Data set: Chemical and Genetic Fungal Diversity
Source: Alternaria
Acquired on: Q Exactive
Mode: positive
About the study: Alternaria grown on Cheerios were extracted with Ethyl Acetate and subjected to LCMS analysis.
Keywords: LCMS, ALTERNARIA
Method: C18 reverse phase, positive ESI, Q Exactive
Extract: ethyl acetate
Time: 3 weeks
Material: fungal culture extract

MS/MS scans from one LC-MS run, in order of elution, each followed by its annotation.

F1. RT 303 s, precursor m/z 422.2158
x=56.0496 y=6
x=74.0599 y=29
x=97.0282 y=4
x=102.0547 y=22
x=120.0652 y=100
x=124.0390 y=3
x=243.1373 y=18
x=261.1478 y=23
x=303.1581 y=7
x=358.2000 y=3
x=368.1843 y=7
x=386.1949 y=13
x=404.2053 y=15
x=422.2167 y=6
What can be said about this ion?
C22H32NO7+; most likely C22H31NO7 as [M+H]+. No structure assigned. Likely class: Carboxylic acids and derivatives.
Peak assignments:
- 422.2167: precursor
- 404.2053: C22H30NO6+
- 386.1949: C22H28NO5+
- 368.1843: C22H26NO4+
- 303.1581: C18H23O4+
- 261.1478: C16H21O3+
- 243.1373: C16H19O2+
- 120.0652: C4H10NO3+
- 102.0547: C4H8NO2+
- 97.0282: C5H5O2+
- 74.0599: C3H8NO+
- 56.0496: C3H6N+

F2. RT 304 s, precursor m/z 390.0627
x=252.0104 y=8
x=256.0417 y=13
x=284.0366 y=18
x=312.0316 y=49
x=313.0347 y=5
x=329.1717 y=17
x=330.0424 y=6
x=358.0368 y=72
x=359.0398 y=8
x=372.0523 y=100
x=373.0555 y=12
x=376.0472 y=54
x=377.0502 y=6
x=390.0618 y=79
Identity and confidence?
C18H16NO7S+; most likely C18H15NO7S as [M+H]+. No structure assigned.
Peak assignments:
- 390.0618: precursor
- 376.0472: C17H14NO7S+
- 372.0523: C18H14NO6S+
- 358.0368: C17H12NO6S+
- 330.0424: C16H12NO5S+
- 312.0316: C16H10NO4S+
- 284.0366: C15H10NO3S+
- 256.0417: C14H10NO2S+

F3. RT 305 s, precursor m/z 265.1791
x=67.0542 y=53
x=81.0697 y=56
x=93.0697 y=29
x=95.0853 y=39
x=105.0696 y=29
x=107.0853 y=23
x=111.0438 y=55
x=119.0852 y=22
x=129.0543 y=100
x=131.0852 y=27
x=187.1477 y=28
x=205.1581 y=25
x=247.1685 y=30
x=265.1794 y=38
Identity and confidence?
Composition C16H25O3+; not identified further.
Peak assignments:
- 265.1794: precursor
- 247.1685: C16H23O2+
- 205.1581: C14H21O+
- 187.1477: C14H19+
- 131.0852: C10H11+
- 129.0543: C6H9O3+
- 119.0852: C9H11+
- 111.0438: C6H7O2+
- 107.0853: C8H11+
- 105.0696: C8H9+
- 95.0853: C7H11+
- 93.0697: C7H9+
- 81.0697: C6H9+
- 67.0542: C5H7+

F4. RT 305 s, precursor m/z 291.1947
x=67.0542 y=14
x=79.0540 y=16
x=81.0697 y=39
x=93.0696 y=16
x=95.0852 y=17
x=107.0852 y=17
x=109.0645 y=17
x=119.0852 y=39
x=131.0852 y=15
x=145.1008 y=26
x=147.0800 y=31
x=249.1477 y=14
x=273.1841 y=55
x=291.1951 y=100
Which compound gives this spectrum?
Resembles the [M+H-2H2O]+ spectrum of FA 18:2;O3 (m/z 293.2111); the precursor differs by -H2. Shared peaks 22, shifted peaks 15. Ion formula C18H27O3+. The formula is firmer than the structure.
Peak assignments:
- 291.1951: precursor
- 273.1841: C18H25O2+
- 147.0800: C10H11O+
- 145.1008: C11H13+
- 131.0852: C10H11+
- 119.0852: C9H11+
- 109.0645: C7H9O+
- 107.0852: C8H11+
- 95.0852: C7H11+
- 93.0696: C7H9+
- 81.0697: C6H9+
- 79.0540: C6H7+
- 67.0542: C5H7+

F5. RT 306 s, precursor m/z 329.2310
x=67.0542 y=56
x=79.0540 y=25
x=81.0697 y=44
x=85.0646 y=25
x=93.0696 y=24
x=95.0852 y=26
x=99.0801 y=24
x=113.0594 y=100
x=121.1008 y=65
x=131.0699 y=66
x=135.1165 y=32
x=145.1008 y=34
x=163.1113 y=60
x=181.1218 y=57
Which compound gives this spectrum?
C18H33O5+; most likely C18H32O5 as [M+H]+. No structure assigned.
Peak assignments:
- 181.1218: C11H17O2+
- 163.1113: C11H15O+
- 145.1008: C11H13+
- 135.1165: C10H15+
- 131.0699: C6H11O3+
- 113.0594: C6H9O2+
- 99.0801: C6H11O+
- 95.0852: C7H11+
- 93.0696: C7H9+
- 85.0646: C5H9O+
- 81.0697: C6H9+
- 79.0540: C6H7+
- 67.0542: C5H7+

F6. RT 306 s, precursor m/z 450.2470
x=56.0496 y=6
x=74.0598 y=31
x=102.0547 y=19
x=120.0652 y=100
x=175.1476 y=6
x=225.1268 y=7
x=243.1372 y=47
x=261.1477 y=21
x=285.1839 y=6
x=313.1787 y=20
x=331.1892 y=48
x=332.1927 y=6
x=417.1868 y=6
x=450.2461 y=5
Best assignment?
Composition C24H36NO7+; not identified further.
Peak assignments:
- 450.2461: precursor
- 331.1892: C20H27O4+
- 313.1787: C20H25O3+
- 285.1839: C19H25O2+
- 261.1477: C16H21O3+
- 243.1372: C16H19O2+
- 225.1268: C16H17O+
- 175.1476: C13H19+
- 120.0652: C4H10NO3+
- 102.0547: C4H8NO2+
- 74.0598: C3H8NO+
- 56.0496: C3H6N+

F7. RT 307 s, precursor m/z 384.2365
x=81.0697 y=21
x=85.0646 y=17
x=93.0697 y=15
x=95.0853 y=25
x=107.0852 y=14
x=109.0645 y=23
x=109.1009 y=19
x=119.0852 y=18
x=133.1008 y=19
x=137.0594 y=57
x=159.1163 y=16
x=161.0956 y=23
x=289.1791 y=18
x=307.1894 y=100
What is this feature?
C20H34NO6+; most likely C20H30O6 as [M+NH4]+. No structure assigned.
Peak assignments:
- 307.1894: C18H27O4+
- 289.1791: C18H25O3+
- 161.0956: C11H13O+
- 159.1163: C12H15+
- 137.0594: C8H9O2+
- 133.1008: C10H13+
- 119.0852: C9H11+
- 109.1009: C8H13+
- 109.0645: C7H9O+
- 107.0852: C8H11+
- 95.0853: C7H11+
- 93.0697: C7H9+
- 85.0646: C5H9O+
- 81.0697: C6H9+

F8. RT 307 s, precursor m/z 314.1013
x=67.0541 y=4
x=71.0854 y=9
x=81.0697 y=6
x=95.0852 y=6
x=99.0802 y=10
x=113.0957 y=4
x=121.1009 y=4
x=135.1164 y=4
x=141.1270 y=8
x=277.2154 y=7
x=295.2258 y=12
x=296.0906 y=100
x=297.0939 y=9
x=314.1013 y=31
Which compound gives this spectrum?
C17H16NO5+; most likely C17H15NO5 as [M+H]+. No structure assigned.
Peak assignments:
- 314.1013: precursor
- 296.0906: C17H14NO4+
- 95.0852: C7H11+
- 81.0697: C6H9+
- 67.0541: C5H7+

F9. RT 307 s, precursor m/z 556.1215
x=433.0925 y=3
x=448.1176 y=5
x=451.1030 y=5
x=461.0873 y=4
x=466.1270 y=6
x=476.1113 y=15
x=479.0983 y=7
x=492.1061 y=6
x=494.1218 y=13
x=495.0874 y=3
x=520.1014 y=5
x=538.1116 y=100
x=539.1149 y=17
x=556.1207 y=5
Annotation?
C30H22NO10+; most likely C30H21NO10 as [M+H]+. No structure assigned.
Peak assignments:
- 556.1207: precursor
- 538.1116: C30H20NO9+
- 520.1014: C30H18NO8+
- 494.1218: C29H20NO7+
- 492.1061: C29H18NO7+
- 476.1113: C29H18NO6+
- 466.1270: C28H20NO6+
- 448.1176: C28H18NO5+

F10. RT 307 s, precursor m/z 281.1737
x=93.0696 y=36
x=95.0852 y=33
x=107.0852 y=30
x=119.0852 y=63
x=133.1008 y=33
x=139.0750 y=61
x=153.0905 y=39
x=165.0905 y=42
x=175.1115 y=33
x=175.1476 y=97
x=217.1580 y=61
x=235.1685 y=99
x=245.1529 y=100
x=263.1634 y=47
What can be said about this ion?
Composition C16H25O4+; not identified further.
Peak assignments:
- 263.1634: C16H23O3+
- 245.1529: C16H21O2+
- 235.1685: C15H23O2+
- 217.1580: C15H21O+
- 175.1476: C13H19+
- 175.1115: C12H15O+
- 165.0905: C10H13O2+
- 153.0905: C9H13O2+
- 139.0750: C8H11O2+
- 133.1008: C10H13+
- 119.0852: C9H11+
- 107.0852: C8H11+
- 95.0852: C7H11+
- 93.0696: C7H9+

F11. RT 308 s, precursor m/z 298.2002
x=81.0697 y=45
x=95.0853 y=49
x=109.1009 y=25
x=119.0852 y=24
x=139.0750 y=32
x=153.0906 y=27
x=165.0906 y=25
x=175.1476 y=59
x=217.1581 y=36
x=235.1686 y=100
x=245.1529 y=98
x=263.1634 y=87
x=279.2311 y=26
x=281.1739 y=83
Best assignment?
C16H28NO4+; most likely C16H24O4 as [M+NH4]+. No structure assigned.
Peak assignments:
- 281.1739: C16H25O4+
- 263.1634: C16H23O3+
- 245.1529: C16H21O2+
- 235.1686: C15H23O2+
- 217.1581: C15H21O+
- 175.1476: C13H19+
- 165.0906: C10H13O2+
- 153.0906: C9H13O2+
- 139.0750: C8H11O2+
- 119.0852: C9H11+
- 109.1009: C8H13+
- 95.0853: C7H11+
- 81.0697: C6H9+

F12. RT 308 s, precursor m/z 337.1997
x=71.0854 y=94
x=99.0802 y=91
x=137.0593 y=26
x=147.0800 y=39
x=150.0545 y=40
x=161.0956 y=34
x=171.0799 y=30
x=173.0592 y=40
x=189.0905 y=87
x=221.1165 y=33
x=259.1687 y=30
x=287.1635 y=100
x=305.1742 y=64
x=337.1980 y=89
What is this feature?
Composition C19H29O5+; not identified further.
Peak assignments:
- 337.1980: precursor
- 305.1742: C18H25O4+
- 287.1635: C18H23O3+
- 259.1687: C17H23O2+
- 221.1165: C13H17O3+
- 189.0905: C12H13O2+
- 173.0592: C11H9O2+
- 171.0799: C12H11O+
- 161.0956: C11H13O+
- 147.0800: C10H11O+
- 137.0593: C8H9O2+
- 99.0802: C6H11O+
- 71.0854: C5H11+

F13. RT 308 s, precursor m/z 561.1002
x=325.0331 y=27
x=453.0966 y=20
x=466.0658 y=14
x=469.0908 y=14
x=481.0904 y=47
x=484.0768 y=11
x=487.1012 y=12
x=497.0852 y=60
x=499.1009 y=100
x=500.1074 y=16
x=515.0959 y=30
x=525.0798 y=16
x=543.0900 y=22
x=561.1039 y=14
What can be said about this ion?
C29H21O12+; most likely C29H20O12 as [M+H]+. No structure assigned.
Chance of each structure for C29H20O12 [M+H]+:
- Verrulactone E, COc1cc(O)c2c(c1)C1=CC(=O)C3(O)c4c(OC)cc(O)c5c(=O)oc6cc(O)c(O)c(c6c45)C3C1(C)OC2=O: 8%
- Alternarlactone B, COc1cc(O)c2c(c1)C1=CC(=O)C3(O)Oc4c(O)cc5oc(=O)c6c(O)cc(OC)cc6c5c4C3C1(C)OC2=O: 3%
- not listed: 89%
Peak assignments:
- 561.1039: precursor
- 543.0900: C29H19O11+
- 525.0798: C29H17O10+
- 515.0959: C28H19O10+
- 500.1074: C28H20O9+•
- 499.1009: C28H19O9+
- 497.0852: C28H17O9+
- 487.1012: C27H19O9+
- 484.0768: C27H16O9+•
- 481.0904: C28H17O8+
- 469.0908: C27H17O8+
- 466.0658: C27H14O8+•
- 453.0966: C27H17O7+
- 325.0331: C17H9O7+

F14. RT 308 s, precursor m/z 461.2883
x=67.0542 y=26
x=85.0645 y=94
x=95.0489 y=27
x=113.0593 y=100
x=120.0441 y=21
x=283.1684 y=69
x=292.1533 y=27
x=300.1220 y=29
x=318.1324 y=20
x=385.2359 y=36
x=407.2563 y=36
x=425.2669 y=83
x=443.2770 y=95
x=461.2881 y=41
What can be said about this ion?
Composition C27H41O6+; not identified further.
Peak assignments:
- 461.2881: precursor
- 443.2770: C27H39O5+
- 425.2669: C27H37O4+
- 407.2563: C27H35O3+
- 385.2359: C24H33O4+
- 283.1684: C19H23O2+
- 113.0593: C6H9O2+
- 95.0489: C6H7O+
- 85.0645: C5H9O+
- 67.0542: C5H7+

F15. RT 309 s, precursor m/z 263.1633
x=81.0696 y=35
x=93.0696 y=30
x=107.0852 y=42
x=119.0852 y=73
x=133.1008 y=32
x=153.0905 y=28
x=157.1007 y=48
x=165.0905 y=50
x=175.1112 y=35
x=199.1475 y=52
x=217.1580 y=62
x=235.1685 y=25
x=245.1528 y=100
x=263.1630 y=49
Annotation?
Composition C16H23O3+; not identified further.
Peak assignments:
- 263.1630: precursor
- 245.1528: C16H21O2+
- 235.1685: C15H23O2+
- 217.1580: C15H21O+
- 199.1475: C15H19+
- 175.1112: C12H15O+
- 165.0905: C10H13O2+
- 157.1007: C12H13+
- 153.0905: C9H13O2+
- 133.1008: C10H13+
- 119.0852: C9H11+
- 107.0852: C8H11+
- 93.0696: C7H9+
- 81.0696: C6H9+

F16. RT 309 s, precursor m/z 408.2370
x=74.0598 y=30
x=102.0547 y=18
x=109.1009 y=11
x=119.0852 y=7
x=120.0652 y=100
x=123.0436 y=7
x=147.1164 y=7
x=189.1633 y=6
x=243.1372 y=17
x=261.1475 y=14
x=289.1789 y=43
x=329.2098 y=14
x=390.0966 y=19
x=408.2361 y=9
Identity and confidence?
C22H34NO6+; most likely C22H33NO6 as [M+H]+. No structure assigned.
Peak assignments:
- 408.2361: precursor
- 329.2098: C21H29O3+
- 289.1789: C18H25O3+
- 261.1475: C16H21O3+
- 243.1372: C16H19O2+
- 189.1633: C14H21+
- 147.1164: C11H15+
- 123.0436: C7H7O2+
- 120.0652: C4H10NO3+
- 119.0852: C9H11+
- 109.1009: C8H13+
- 102.0547: C4H8NO2+
- 74.0598: C3H8NO+

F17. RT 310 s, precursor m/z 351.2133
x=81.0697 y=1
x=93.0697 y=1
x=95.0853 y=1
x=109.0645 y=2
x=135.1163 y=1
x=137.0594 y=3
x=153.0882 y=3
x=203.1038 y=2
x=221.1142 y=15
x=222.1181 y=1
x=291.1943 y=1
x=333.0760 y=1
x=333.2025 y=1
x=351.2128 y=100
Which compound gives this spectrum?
C18H32NaO5+; most likely C18H32O5 as [M+Na]+. No structure assigned.
Peak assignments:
- 351.2128: precursor
- 333.2025: C18H30NaO4+
- 291.1943: C18H27O3+
- 221.1142: C11H18NaO3+
- 203.1038: C11H16NaO2+
- 153.0882: C7H14NaO2+
- 137.0594: C8H9O2+
- 135.1163: C10H15+
- 109.0645: C7H9O+
- 95.0853: C7H11+
- 93.0697: C7H9+
- 81.0697: C6H9+

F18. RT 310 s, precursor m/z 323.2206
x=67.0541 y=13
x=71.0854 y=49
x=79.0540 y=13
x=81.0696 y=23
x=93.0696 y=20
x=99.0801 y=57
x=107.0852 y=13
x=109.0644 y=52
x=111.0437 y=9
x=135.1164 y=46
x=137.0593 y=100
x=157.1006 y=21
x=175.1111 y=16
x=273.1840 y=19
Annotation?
Composition C19H31O4+; not identified further.
Peak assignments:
- 273.1840: C18H25O2+
- 175.1111: C12H15O+
- 157.1006: C12H13+
- 137.0593: C8H9O2+
- 135.1164: C10H15+
- 111.0437: C6H7O2+
- 109.0644: C7H9O+
- 107.0852: C8H11+
- 99.0801: C6H11O+
- 93.0696: C7H9+
- 81.0696: C6H9+
- 79.0540: C6H7+
- 71.0854: C5H11+
- 67.0541: C5H7+

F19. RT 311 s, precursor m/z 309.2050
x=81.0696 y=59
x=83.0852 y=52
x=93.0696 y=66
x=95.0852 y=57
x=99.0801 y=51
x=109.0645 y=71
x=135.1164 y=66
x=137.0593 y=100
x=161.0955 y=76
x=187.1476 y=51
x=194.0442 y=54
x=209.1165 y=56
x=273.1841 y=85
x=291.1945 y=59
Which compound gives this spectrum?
Composition C18H29O4+; not identified further.
Peak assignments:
- 291.1945: C18H27O3+
- 273.1841: C18H25O2+
- 209.1165: C12H17O3+
- 187.1476: C14H19+
- 161.0955: C11H13O+
- 137.0593: C8H9O2+
- 135.1164: C10H15+
- 109.0645: C7H9O+
- 99.0801: C6H11O+
- 95.0852: C7H11+
- 93.0696: C7H9+
- 83.0852: C6H11+
- 81.0696: C6H9+

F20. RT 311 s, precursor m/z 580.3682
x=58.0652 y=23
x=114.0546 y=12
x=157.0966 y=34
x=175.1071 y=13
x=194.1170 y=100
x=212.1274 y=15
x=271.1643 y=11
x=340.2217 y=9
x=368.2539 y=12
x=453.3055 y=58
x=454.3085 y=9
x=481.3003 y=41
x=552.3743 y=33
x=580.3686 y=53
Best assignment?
C29H49N5O7, seen as [M+H]+. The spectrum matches 3-L-Valinedestruxin B, CCC(C)C1NC(=O)C2CCCN2C(=O)C(CC(C)C)OC(=O)CCNC(=O)C(C)N(C)C(=O)C(C(C)C)NC1=O (MSI level 2). Regioisomers cannot be ruled out by MS2.
Peak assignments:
- 580.3686: precursor
- 552.3743: C28H50N5O6+
- 481.3003: C24H41N4O6+
- 453.3055: C23H41N4O5+
- 368.2539: C19H34N3O4+
- 340.2217: C17H30N3O4+
- 271.1643: C13H23N2O4+
- 212.1274: C11H18NO3+
- 194.1170: C11H16NO2+
- 175.1071: C7H15N2O3+
- 157.0966: C7H13N2O2+
- 114.0546: C5H8NO2+
- 58.0652: C3H8N+

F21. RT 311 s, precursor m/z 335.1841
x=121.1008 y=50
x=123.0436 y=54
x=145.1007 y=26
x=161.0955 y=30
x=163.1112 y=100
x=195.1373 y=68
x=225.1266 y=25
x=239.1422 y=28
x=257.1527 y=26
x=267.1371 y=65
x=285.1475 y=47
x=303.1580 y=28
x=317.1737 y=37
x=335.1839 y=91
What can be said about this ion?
Composition C19H27O5+; not identified further.
Peak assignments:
- 335.1839: precursor
- 317.1737: C19H25O4+
- 303.1580: C18H23O4+
- 285.1475: C18H21O3+
- 267.1371: C18H19O2+
- 257.1527: C17H21O2+
- 239.1422: C17H19O+
- 225.1266: C16H17O+
- 195.1373: C12H19O2+
- 163.1112: C11H15O+
- 161.0955: C11H13O+
- 145.1007: C11H13+
- 123.0436: C7H7O2+

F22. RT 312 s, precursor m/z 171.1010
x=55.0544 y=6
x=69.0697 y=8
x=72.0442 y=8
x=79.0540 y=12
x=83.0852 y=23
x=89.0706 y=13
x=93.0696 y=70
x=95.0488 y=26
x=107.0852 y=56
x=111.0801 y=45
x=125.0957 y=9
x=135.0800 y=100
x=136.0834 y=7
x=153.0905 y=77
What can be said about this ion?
C9H15O3+; most likely C9H14O3 as [M+H]+. No structure assigned.
Chance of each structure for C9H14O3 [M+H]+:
- 5-(4-oxopentyl)oxolan-2-one, CC(=O)CCCC1CCC(=O)O1: 22%
- 6-(3-oxobutyl)oxan-2-one, CC(=O)CCC1CCCC(=O)O1: 8%
- not listed: 70%
Peak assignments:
- 153.0905: C9H13O2+
- 135.0800: C9H11O+
- 125.0957: C8H13O+
- 111.0801: C7H11O+
- 107.0852: C8H11+
- 95.0488: C6H7O+
- 93.0696: C7H9+
- 83.0852: C6H11+
- 79.0540: C6H7+
- 69.0697: C5H9+
- 55.0544: C4H7+

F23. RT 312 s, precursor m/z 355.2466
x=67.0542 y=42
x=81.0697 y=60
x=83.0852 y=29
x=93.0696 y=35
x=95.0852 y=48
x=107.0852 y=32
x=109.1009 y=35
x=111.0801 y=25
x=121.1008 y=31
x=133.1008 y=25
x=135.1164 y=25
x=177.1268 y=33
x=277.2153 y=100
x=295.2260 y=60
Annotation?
Composition C20H35O5+; not identified further.
Peak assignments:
- 295.2260: C18H31O3+
- 277.2153: C18H29O2+
- 177.1268: C12H17O+
- 135.1164: C10H15+
- 133.1008: C10H13+
- 111.0801: C7H11O+
- 109.1009: C8H13+
- 107.0852: C8H11+
- 95.0852: C7H11+
- 93.0696: C7H9+
- 83.0852: C6H11+
- 81.0697: C6H9+
- 67.0542: C5H7+

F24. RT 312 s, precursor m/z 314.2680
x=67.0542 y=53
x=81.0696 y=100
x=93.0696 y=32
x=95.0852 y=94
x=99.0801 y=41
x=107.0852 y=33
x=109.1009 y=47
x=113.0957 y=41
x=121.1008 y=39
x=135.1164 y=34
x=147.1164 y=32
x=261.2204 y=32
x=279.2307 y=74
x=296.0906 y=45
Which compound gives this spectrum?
Composition C18H36NO3+; not identified further.
Peak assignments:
- 279.2307: C18H31O2+
- 261.2204: C18H29O+
- 147.1164: C11H15+
- 135.1164: C10H15+
- 113.0957: C7H13O+
- 109.1009: C8H13+
- 107.0852: C8H11+
- 99.0801: C6H11O+
- 95.0852: C7H11+
- 93.0696: C7H9+
- 81.0696: C6H9+
- 67.0542: C5H7+

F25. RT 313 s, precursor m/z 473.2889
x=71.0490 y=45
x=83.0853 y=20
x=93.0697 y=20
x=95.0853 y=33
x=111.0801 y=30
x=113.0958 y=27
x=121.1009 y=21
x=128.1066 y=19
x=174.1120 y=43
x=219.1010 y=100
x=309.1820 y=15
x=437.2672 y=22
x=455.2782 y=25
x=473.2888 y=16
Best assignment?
Composition C28H41O6+; not identified further.
Chance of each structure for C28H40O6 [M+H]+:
- Cochlioquinone b, CCC(C)C(=O)C(C)C1=CC(=O)C2=C(OC3(C)CCC4OC(C(C)(C)O)CCC4(C)C3C2)C1=O: 18%
- not listed: 82%
Peak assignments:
- 473.2888: precursor
- 455.2782: C28H39O5+
- 437.2672: C28H37O4+
- 219.1010: C13H15O3+
- 113.0958: C7H13O+
- 111.0801: C7H11O+
- 95.0853: C7H11+
- 93.0697: C7H9+
- 83.0853: C6H11+
- 71.0490: C4H7O+

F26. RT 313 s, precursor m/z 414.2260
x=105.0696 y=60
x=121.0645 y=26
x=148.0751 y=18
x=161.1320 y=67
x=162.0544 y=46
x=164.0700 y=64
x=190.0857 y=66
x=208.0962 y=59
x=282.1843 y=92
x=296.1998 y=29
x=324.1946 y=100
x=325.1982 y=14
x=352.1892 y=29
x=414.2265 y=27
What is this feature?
Composition C24H32NO5+; not identified further.
Peak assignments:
- 414.2265: precursor
- 352.1892: C22H26NO3+
- 324.1946: C21H26NO2+
- 296.1998: C20H26NO+
- 282.1843: C19H24NO+
- 208.0962: C11H14NO3+
- 190.0857: C11H12NO2+
- 164.0700: C9H10NO2+
- 162.0544: C9H8NO2+
- 161.1320: C12H17+
- 148.0751: C9H10NO+
- 121.0645: C8H9O+
- 105.0696: C8H9+

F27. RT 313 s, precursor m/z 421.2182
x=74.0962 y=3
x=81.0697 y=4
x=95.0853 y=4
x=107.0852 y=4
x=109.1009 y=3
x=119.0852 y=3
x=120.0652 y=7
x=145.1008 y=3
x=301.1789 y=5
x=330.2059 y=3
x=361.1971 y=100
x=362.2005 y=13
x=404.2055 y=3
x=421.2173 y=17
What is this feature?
C21H34NaO7+; most likely C21H34O7 as [M+Na]+. No structure assigned.
Peak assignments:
- 421.2173: precursor
- 361.1971: C19H30NaO5+
- 301.1789: C19H25O3+

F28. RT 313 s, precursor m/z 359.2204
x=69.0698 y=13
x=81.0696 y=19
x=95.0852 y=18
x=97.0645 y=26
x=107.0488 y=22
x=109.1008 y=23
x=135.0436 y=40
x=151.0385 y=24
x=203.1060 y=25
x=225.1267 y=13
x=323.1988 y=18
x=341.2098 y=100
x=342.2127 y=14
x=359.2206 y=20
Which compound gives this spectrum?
Composition C22H31O4+; not identified further.
Peak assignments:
- 359.2206: precursor
- 341.2098: C22H29O3+
- 323.1988: C22H27O2+
- 225.1267: C16H17O+
- 203.1060: C13H15O2+
- 151.0385: C8H7O3+
- 135.0436: C8H7O2+
- 109.1008: C8H13+
- 107.0488: C7H7O+
- 97.0645: C6H9O+
- 95.0852: C7H11+
- 81.0696: C6H9+
- 69.0698: C5H9+

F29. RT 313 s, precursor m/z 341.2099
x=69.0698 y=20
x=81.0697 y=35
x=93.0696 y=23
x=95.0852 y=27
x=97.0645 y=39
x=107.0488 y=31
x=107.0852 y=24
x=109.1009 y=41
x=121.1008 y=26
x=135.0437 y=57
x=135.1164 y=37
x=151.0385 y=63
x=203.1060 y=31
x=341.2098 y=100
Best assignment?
Composition C22H29O3+; not identified further. Possibly an in-source product of F28.
Peak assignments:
- 341.2098: precursor
- 203.1060: C13H15O2+
- 151.0385: C8H7O3+
- 135.1164: C10H15+
- 135.0437: C8H7O2+
- 109.1009: C8H13+
- 107.0852: C8H11+
- 107.0488: C7H7O+
- 97.0645: C6H9O+
- 95.0852: C7H11+
- 93.0696: C7H9+
- 81.0697: C6H9+
- 69.0698: C5H9+

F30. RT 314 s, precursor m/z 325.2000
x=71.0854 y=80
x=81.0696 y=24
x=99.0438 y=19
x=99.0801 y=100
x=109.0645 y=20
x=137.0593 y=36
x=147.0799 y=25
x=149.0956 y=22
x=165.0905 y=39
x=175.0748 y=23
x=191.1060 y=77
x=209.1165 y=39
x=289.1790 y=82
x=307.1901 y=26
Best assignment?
Composition C18H29O5+; not identified further.
Peak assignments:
- 307.1901: C18H27O4+
- 289.1790: C18H25O3+
- 209.1165: C12H17O3+
- 191.1060: C12H15O2+
- 175.0748: C11H11O2+
- 165.0905: C10H13O2+
- 149.0956: C10H13O+
- 147.0799: C10H11O+
- 137.0593: C8H9O2+
- 109.0645: C7H9O+
- 99.0801: C6H11O+
- 99.0438: C5H7O2+
- 81.0696: C6H9+
- 71.0854: C5H11+
